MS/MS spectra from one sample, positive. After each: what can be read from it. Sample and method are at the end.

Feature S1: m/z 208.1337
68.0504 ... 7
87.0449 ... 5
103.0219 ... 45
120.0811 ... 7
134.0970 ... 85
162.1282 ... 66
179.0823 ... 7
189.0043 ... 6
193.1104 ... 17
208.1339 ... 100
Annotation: Ion formula C12H18NO2+; adduct and structure open. (p = 1.00). Observed at 434 s.

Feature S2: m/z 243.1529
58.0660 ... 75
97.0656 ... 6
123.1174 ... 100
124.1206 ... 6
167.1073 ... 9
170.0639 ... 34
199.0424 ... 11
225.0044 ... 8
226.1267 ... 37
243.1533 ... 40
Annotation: C12H23N2OS+; most likely C12H22N2OS as [M+H]+. No structure assigned. (p = 0.88). Observed at 482 s.

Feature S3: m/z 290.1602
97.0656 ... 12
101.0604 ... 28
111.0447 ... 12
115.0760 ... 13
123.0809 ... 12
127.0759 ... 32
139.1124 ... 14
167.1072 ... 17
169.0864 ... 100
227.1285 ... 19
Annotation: Ion formula C13H24NO6+; adduct and structure open. (p = 0.99). Observed at 436 s.

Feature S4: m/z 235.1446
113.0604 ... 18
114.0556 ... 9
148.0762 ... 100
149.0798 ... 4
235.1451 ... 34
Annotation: C13H19N2O2+; most likely C13H18N2O2 as [M+H]+. No structure assigned. (p = 0.99). Observed at 480 s.
Chance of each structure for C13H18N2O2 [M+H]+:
[4-(dimethylamino)phenyl]-morpholin-4-ylmethanone, CN(C)c1ccc(C(=O)N2CCOCC2)cc1, p=0.18
[3-(dimethylamino)phenyl]-morpholin-4-ylmethanone, CN(C)c1cccc(C(=O)N2CCOCC2)c1, p=0.05
something else, p=0.77

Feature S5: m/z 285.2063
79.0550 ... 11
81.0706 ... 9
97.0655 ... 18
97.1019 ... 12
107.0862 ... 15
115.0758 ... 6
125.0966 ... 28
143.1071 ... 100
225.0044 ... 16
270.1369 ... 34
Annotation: Ion formula C16H29O4+; adduct and structure open. (p = 1.00). Observed at 472 s.

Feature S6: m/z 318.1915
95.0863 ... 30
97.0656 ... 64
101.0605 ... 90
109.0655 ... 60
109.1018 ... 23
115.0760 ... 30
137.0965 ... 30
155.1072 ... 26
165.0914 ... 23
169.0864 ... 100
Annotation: C15H28NO6+; most likely C15H24O6 as [M+NH4]+. No structure assigned. (p = 0.91). Observed at 442 s.

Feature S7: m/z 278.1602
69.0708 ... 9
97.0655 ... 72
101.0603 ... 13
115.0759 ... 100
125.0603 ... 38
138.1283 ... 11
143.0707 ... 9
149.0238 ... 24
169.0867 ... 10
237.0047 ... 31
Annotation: C12H24NO6+; most likely C12H20O6 as [M+NH4]+. No structure assigned. (p = 0.98). Observed at 461 s.

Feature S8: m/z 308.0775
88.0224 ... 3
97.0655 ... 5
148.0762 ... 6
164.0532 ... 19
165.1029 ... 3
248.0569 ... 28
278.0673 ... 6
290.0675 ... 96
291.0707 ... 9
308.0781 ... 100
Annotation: Level 4: C14H13NO7 | [M+H]+. Observed at 451 s.

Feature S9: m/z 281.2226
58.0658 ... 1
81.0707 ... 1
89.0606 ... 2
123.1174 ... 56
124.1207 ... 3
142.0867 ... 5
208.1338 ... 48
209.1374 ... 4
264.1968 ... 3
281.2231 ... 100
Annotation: Ion formula C16H29N2O2+; adduct and structure open. (p = 1.00). Observed at 473 s.
Chance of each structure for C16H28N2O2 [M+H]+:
CC(C)C1CC(=O)N(C2CC(C)(C)NC(C)(C)C2)C1=O, p=0.14
CCCC1CC(=O)N(C2CC(C)(C)NC(C)(C)C2)C1=O, p=0.08
something else, p=0.78

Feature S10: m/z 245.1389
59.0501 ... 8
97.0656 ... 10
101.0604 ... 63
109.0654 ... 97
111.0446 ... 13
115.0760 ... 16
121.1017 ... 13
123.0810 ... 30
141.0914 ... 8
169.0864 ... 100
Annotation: Ion formula C12H21O5+; adduct and structure open. (p = 0.98). Observed at 419 s.

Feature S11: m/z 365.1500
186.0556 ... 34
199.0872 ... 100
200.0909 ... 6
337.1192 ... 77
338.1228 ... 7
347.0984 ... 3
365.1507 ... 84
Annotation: C21H21N2O4+; most likely C21H20N2O4 as [M+H]+. No structure assigned. Likely class: Benzene and substituted derivatives. (p = 0.95). Observed at 437 s.

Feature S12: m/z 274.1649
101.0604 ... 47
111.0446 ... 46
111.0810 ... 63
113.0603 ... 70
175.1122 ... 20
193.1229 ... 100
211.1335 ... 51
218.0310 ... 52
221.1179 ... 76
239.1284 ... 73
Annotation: C13H24NO5+; most likely C13H20O5 as [M+NH4]+. No structure assigned. (p = 0.97). Observed at 522 s.
Chance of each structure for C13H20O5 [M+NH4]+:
CC1CC(C)(C2OC(=O)C(C)C(O)C2C)OC1=O, p=0.37
CC(=O)C1(C)CC2(O)CC(C)(C(C)=O)OC2(C)O1, p=0.08
something else, p=0.55

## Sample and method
Source given for the study: environmental samples
Sample: method: hydroxyl derivatization
Dataset: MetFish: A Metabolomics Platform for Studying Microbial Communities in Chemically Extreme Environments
